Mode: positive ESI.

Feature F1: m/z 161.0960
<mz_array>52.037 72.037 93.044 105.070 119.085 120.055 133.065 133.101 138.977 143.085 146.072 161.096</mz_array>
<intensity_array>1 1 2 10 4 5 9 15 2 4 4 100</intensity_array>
Ion formula C11H13O+; adduct and structure open. Possibly formed in the source. Estimated probability 1.00. Retention time: 0.2 min.
Peak formulas, by exact mass: 105.070 = C8H9+ loss of C3H4O | 119.085 = C9H11+ loss of C2H2O | 133.065 = C9H9O+ loss of C2H4 | 133.101 = C10H13+ loss of CO | 143.085 = C11H11+ loss of H2O | 146.072 = C10H10O+• | 161.096 = C11H13O+ (precursor)

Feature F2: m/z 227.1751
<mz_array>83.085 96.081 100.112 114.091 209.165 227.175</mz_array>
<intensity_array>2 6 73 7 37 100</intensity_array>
Ion formula C12H23N2O2+; adduct and structure open. Estimated probability 1.00. Retention time: 2.2 min.
Peak formulas, by exact mass: 96.081 = C6H10N+ loss of C6H13NO2 | 100.112 = C6H14N+ loss of C6H9NO2 | 114.091 = C6H12NO+ loss of C6H11NO | 209.165 = C12H21N2O+ loss of H2O | 227.175 = C12H23N2O2+ (precursor)

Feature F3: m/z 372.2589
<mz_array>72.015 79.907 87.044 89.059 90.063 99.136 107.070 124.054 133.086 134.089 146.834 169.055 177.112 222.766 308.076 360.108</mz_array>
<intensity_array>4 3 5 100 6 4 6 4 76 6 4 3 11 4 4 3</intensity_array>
Likely formula C16H34O8 ([M+NH4]+, ion C16H38NO8+). Likely class: Organooxygen compounds. Estimated probability 0.98. Retention time: 1.7 min.
Peak formulas, by exact mass: 87.044 = C4H7O2+ | 89.059 = C4H9O2+ | 107.070 = C4H11O3+ | 133.086 = C6H13O3+ | 177.112 = C8H17O4+ loss of C8H21NO4
Structure candidates for C16H34O8 [M+NH4]+, most likely first: CCOCCOCCOCCOCCOCCOCCOCCO (0.30) | something else (0.70)

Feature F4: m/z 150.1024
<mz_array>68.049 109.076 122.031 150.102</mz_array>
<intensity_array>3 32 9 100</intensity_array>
Ion formula C8H12N3+; adduct and structure open. Estimated probability 0.99. Retention time: 0.2 min.
Peak formulas, by exact mass: 68.049 = C4H6N+ loss of C4H6N2 | 109.076 = C6H9N2+ loss of C2H3N | 150.102 = C8H12N3+ (precursor)

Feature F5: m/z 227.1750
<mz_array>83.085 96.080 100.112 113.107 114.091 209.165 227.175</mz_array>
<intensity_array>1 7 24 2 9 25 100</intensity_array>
Ion formula C12H23N2O2+; adduct and structure open. Estimated probability 0.99. Retention time: 2.1 min.
Peak formulas, by exact mass: 96.080 = C6H10N+ loss of C6H13NO2 | 100.112 = C6H14N+ loss of C6H9NO2 | 113.107 = C6H13N2+ loss of C6H10O2 | 114.091 = C6H12NO+ loss of C6H11NO | 209.165 = C12H21N2O+ loss of H2O | 227.175 = C12H23N2O2+ (precursor)

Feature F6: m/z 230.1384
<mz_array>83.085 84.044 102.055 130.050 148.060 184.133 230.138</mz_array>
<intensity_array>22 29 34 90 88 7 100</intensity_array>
C11H19NO4, [M+H]+, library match (level 2). SMILES O=C(O)CCC(NC1CCCCC1)C(=O)O. Retention time: 1.8 min.
Peak formulas, by exact mass: 83.085 = C6H11+ loss of C5H9NO4 | 84.044 = C4H6NO+ loss of C7H14O3 | 102.055 = C4H8NO2+ loss of C7H12O2 | 130.050 = C5H8NO3+ loss of C6H12O | 148.060 = C5H10NO4+ loss of C6H10 | 184.133 = C10H18NO2+ loss of CH2O2 | 230.138 = C11H20NO4+ (precursor)

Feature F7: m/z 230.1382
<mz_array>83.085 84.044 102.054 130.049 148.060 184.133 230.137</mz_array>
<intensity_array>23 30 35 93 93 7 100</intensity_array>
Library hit: O=C(O)CCC(NC1CCCCC1)C(=O)O; C11H19NO4; [M+H]+. Retention time: 1.7 min.
Peak formulas, by exact mass: 83.085 = C6H11+ loss of C5H9NO4 | 84.044 = C4H6NO+ loss of C7H14O3 | 102.054 = C4H8NO2+ loss of C7H12O2 | 130.049 = C5H8NO3+ loss of C6H12O | 148.060 = C5H10NO4+ loss of C6H10 | 184.133 = C10H18NO2+ loss of CH2O2 | 230.137 = C11H20NO4+ (precursor)

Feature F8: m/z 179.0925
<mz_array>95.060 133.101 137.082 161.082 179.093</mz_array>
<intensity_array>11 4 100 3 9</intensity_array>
Ion formula C8H11N4O+; adduct and structure open. Estimated probability 1.00. Retention time: 0.4 min.
Peak formulas, by exact mass: 95.060 = C5H7N2+ loss of C3H4N2O | 137.082 = C6H9N4+ loss of C2H2O | 179.093 = C8H11N4O+ (precursor)

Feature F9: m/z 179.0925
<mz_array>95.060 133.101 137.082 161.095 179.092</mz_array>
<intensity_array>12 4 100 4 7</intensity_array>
Ion formula C8H11N4O+; adduct and structure open. Estimated probability 1.00. Retention time: 0.4 min.
Peak formulas, by exact mass: 95.060 = C5H7N2+ loss of C3H4N2O | 137.082 = C6H9N4+ loss of C2H2O | 179.092 = C8H11N4O+ (precursor)

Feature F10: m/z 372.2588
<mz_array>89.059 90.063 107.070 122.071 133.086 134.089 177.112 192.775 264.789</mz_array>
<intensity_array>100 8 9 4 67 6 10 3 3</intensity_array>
Likely formula C16H34O8 ([M+NH4]+, ion C16H38NO8+). Estimated probability 0.98. Retention time: 1.9 min.
Peak formulas, by exact mass: 89.059 = C4H9O2+ | 107.070 = C4H11O3+ | 133.086 = C6H13O3+ | 177.112 = C8H17O4+ loss of C8H21NO4
Structure candidates for C16H34O8 [M+NH4]+, most likely first: CCOCCOCCOCCOCCOCCOCCOCCO (0.30) | something else (0.70)

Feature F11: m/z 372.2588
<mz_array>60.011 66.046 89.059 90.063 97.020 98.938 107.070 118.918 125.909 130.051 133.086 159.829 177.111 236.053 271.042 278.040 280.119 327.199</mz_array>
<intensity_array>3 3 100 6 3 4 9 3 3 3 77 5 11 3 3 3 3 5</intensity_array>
Likely formula C16H34O8 ([M+NH4]+, ion C16H38NO8+). Likely class: Organooxygen compounds. Estimated probability 0.96. Retention time: 1.9 min.
Peak formulas, by exact mass: 89.059 = C4H9O2+ | 107.070 = C4H11O3+ | 133.086 = C6H13O3+ | 177.111 = C8H17O4+ loss of C8H21NO4 | 327.199 = C14H31O8+ loss of C2H7N
Structure candidates for C16H34O8 [M+NH4]+, most likely first: CCOCCOCCOCCOCCOCCOCCOCCO (0.30) | something else (0.70)

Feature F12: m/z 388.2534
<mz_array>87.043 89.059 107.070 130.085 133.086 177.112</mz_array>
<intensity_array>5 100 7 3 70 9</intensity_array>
[M+NH4]+ of C16H34O9: Octaethylene glycol, OCCOCCOCCOCCOCCOCCOCCOCCO. Likely class: Organooxygen compounds. Estimated probability 0.91. Retention time: 2.0 min.
Peak formulas, by exact mass: 87.043 = C4H7O2+ | 89.059 = C4H9O2+ | 107.070 = C4H11O3+ | 133.086 = C6H13O3+ | 177.112 = C8H17O4+
Structure candidates for C16H34O9 [M+NH4]+, most likely first: Octaethylene glycol, OCCOCCOCCOCCOCCOCCOCCOCCO (0.91) | something else (0.09)

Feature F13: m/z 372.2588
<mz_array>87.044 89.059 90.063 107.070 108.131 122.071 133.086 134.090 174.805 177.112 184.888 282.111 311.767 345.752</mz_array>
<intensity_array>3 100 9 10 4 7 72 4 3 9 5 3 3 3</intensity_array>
Likely formula C16H34O8 ([M+NH4]+, ion C16H38NO8+). Likely class: Organooxygen compounds. Estimated probability 0.98. Retention time: 2.2 min.
Peak formulas, by exact mass: 89.059 = C4H9O2+ | 107.070 = C4H11O3+ | 133.086 = C6H13O3+ | 177.112 = C8H17O4+ loss of C8H21NO4
Structure candidates for C16H34O8 [M+NH4]+, most likely first: CCOCCOCCOCCOCCOCCOCCOCCO (0.30) | something else (0.70)

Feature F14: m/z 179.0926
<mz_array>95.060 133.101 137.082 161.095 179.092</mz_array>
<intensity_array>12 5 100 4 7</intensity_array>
Ion formula probably C8H11N4O+. Estimated probability 0.82. Retention time: 0.2 min.
Peak formulas, by exact mass: 95.060 = C5H7N2+ loss of C3H4N2O | 137.082 = C6H9N4+ loss of C2H2O | 179.092 = C8H11N4O+ (precursor)

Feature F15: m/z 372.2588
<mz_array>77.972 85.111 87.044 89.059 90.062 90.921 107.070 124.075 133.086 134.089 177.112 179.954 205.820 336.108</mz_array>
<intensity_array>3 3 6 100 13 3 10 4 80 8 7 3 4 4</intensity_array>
Likely formula C16H34O8 ([M+NH4]+, ion C16H38NO8+). Likely class: Organooxygen compounds. Estimated probability 0.98. Retention time: 2.0 min.
Peak formulas, by exact mass: 87.044 = C4H7O2+ | 89.059 = C4H9O2+ | 107.070 = C4H11O3+ | 133.086 = C6H13O3+ | 177.112 = C8H17O4+ loss of C8H21NO4
Structure candidates for C16H34O8 [M+NH4]+, most likely first: CCOCCOCCOCCOCCOCCOCCOCCO (0.30) | something else (0.70)

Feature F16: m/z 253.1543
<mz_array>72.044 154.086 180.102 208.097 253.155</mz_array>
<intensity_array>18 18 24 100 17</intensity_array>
Likely formula C13H20N2O3 ([M+H]+, ion C13H21N2O3+). Estimated probability 0.76. Retention time: 1.9 min.
Peak formulas, by exact mass: 72.044 = C3H6NO+ loss of C10H15NO2 | 154.086 = C8H12NO2+ loss of C5H9NO | 180.102 = C10H14NO2+ loss of C3H7NO | 208.097 = C11H14NO3+ loss of C2H7N | 253.155 = C13H21N2O3+ (precursor)
Structure candidates for C13H20N2O3 [M+H]+, most likely first: COc1ccc(OC(=O)N(C)C)c(CN(C)C)c1 (0.06) | COc1ccc(CN(C)C)c(OC(=O)N(C)C)c1 (0.04) | something else (0.90)

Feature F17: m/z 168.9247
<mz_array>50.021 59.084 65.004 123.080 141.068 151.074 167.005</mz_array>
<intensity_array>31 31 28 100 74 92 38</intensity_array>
Unknown. Retention time: 0.6 min.

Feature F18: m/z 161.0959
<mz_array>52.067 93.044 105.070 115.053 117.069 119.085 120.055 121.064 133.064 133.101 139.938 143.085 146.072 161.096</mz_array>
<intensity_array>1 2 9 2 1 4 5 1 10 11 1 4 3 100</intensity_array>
Ion formula C11H13O+; adduct and structure open. Possibly formed in the source. Estimated probability 1.00. Retention time: 0.5 min.
Peak formulas, by exact mass: 105.070 = C8H9+ loss of C3H4O | 115.053 = C9H7+ loss of C2H6O | 117.069 = C9H9+ loss of C2H4O | 119.085 = C9H11+ loss of C2H2O | 121.064 = C8H9O+ loss of C3H4 | 133.064 = C9H9O+ loss of C2H4 | 133.101 = C10H13+ loss of CO | 143.085 = C11H11+ loss of H2O | 146.072 = C10H10O+• | 161.096 = C11H13O+ (precursor)

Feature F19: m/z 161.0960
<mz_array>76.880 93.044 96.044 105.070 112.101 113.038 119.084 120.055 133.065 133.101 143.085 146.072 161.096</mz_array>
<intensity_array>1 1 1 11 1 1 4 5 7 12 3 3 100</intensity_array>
Ion formula C11H13O+; adduct and structure open. Possibly formed in the source. Estimated probability 1.00. Retention time: 0.1 min.
Peak formulas, by exact mass: 105.070 = C8H9+ loss of C3H4O | 113.038 = C9H5+ loss of C2H8O | 119.084 = C9H11+ loss of C2H2O | 133.065 = C9H9O+ loss of C2H4 | 133.101 = C10H13+ loss of CO | 143.085 = C11H11+ loss of H2O | 146.072 = C10H10O+• | 161.096 = C11H13O+ (precursor)

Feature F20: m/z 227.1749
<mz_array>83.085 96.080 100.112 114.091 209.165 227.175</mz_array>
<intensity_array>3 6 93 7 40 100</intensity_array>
Ion formula C12H23N2O2+; adduct and structure open. Estimated probability 1.00. Retention time: 2.4 min.
Peak formulas, by exact mass: 96.080 = C6H10N+ loss of C6H13NO2 | 100.112 = C6H14N+ loss of C6H9NO2 | 114.091 = C6H12NO+ loss of C6H11NO | 209.165 = C12H21N2O+ loss of H2O | 227.175 = C12H23N2O2+ (precursor)

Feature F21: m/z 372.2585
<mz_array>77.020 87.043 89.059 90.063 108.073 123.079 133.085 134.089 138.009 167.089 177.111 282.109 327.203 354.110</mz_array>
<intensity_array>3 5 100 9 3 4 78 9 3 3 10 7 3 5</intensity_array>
Likely formula C16H34O8 ([M+NH4]+, ion C16H38NO8+). Estimated probability 0.97. Retention time: 2.3 min.
Peak formulas, by exact mass: 87.043 = C4H7O2+ | 89.059 = C4H9O2+ | 133.085 = C6H13O3+ | 177.111 = C8H17O4+ loss of C8H21NO4
Structure candidates for C16H34O8 [M+NH4]+, most likely first: CCOCCOCCOCCOCCOCCOCCOCCO (0.30) | something else (0.70)

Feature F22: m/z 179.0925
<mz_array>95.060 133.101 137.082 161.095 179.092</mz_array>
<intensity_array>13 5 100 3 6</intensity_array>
Likely formula C8H10N4O ([M+H]+, ion C8H11N4O+). Estimated probability 0.90. Retention time: 0.0 min.
Peak formulas, by exact mass: 95.060 = C5H7N2+ loss of C3H4N2O | 137.082 = C6H9N4+ loss of C2H2O | 179.092 = C8H11N4O+ (precursor)

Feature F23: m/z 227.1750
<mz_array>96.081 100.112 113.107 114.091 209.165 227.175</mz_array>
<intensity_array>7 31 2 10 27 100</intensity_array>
Ion formula C12H23N2O2+; adduct and structure open. Estimated probability 0.99. Retention time: 2.1 min.
Peak formulas, by exact mass: 96.081 = C6H10N+ loss of C6H13NO2 | 100.112 = C6H14N+ loss of C6H9NO2 | 113.107 = C6H13N2+ loss of C6H10O2 | 114.091 = C6H12NO+ loss of C6H11NO | 209.165 = C12H21N2O+ loss of H2O | 227.175 = C12H23N2O2+ (precursor)

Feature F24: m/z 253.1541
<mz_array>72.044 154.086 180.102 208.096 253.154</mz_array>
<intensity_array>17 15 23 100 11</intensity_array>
Likely formula C13H20N2O3 ([M+H]+, ion C13H21N2O3+). Estimated probability 0.76. Retention time: 0.9 min.
Peak formulas, by exact mass: 72.044 = C3H6NO+ loss of C10H15NO2 | 154.086 = C8H12NO2+ loss of C5H9NO | 180.102 = C10H14NO2+ loss of C3H7NO | 208.096 = C11H14NO3+ loss of C2H7N | 253.154 = C13H21N2O3+ (precursor)
Structure candidates for C13H20N2O3 [M+H]+, most likely first: COc1ccc(OC(=O)N(C)C)c(CN(C)C)c1 (0.06) | COc1ccc(CN(C)C)c(OC(=O)N(C)C)c1 (0.04) | something else (0.90)

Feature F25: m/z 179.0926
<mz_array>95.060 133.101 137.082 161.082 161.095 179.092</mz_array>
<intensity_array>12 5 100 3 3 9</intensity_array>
Ion formula C8H11N4O+; adduct and structure open. Estimated probability 1.00. Retention time: 0.2 min.
Peak formulas, by exact mass: 95.060 = C5H7N2+ loss of C3H4N2O | 137.082 = C6H9N4+ loss of C2H2O | 179.092 = C8H11N4O+ (precursor)

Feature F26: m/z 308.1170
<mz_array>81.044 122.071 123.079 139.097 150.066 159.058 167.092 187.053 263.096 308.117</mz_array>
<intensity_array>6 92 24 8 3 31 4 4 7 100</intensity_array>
Ion formula C13H18N5O2S+; adduct and structure open. Estimated probability 0.91. Retention time: 1.2 min.
Peak formulas, by exact mass: 81.044 = C4H5N2+ | 122.071 = C6H8N3+ loss of C7H10N2O2S | 123.079 = C6H9N3+• | 139.097 = C6H11N4+ loss of C7H7NO2S | 159.058 = C6H11N2OS+ loss of C7H7N3O | 167.092 = C7H11N4O+ loss of C6H7NOS | 187.053 = C7H11N2O2S+ loss of C6H7N3 | 263.096 = C12H15N4OS+ loss of CH3NO | 308.117 = C13H18N5O2S+ (precursor)

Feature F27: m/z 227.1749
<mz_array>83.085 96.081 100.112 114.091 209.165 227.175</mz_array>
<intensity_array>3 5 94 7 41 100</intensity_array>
Ion formula C12H23N2O2+; adduct and structure open. Estimated probability 1.00. Retention time: 2.4 min.
Peak formulas, by exact mass: 96.081 = C6H10N+ loss of C6H13NO2 | 100.112 = C6H14N+ loss of C6H9NO2 | 114.091 = C6H12NO+ loss of C6H11NO | 209.165 = C12H21N2O+ loss of H2O | 227.175 = C12H23N2O2+ (precursor)

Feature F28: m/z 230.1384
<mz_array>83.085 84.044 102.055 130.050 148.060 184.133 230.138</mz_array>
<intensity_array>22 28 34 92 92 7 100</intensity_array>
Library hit: O=C(O)CCC(NC1CCCCC1)C(=O)O; C11H19NO4; [M+H]+. Retention time: 1.8 min.
Peak formulas, by exact mass: 83.085 = C6H11+ loss of C5H9NO4 | 84.044 = C4H6NO+ loss of C7H14O3 | 102.055 = C4H8NO2+ loss of C7H12O2 | 130.050 = C5H8NO3+ loss of C6H12O | 148.060 = C5H10NO4+ loss of C6H10 | 184.133 = C10H18NO2+ loss of CH2O2 | 230.138 = C11H20NO4+ (precursor)

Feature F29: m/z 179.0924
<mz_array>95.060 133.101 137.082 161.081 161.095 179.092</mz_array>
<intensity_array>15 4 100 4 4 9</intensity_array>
Ion formula C8H11N4O+; adduct and structure open. Estimated probability 1.00. Retention time: 0.5 min.
Peak formulas, by exact mass: 95.060 = C5H7N2+ loss of C3H4N2O | 137.082 = C6H9N4+ loss of C2H2O | 161.081 = C8H9N4+ loss of H2O | 179.092 = C8H11N4O+ (precursor)

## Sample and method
Source given for the study: environmental samples
Instrument: Q Exactive
Preparation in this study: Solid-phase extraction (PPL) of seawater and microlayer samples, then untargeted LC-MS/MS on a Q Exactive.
Extract: solid-phase extraction (PPL)
Setting: seaspray mesocosm
Material: dissolved organic matter
Project: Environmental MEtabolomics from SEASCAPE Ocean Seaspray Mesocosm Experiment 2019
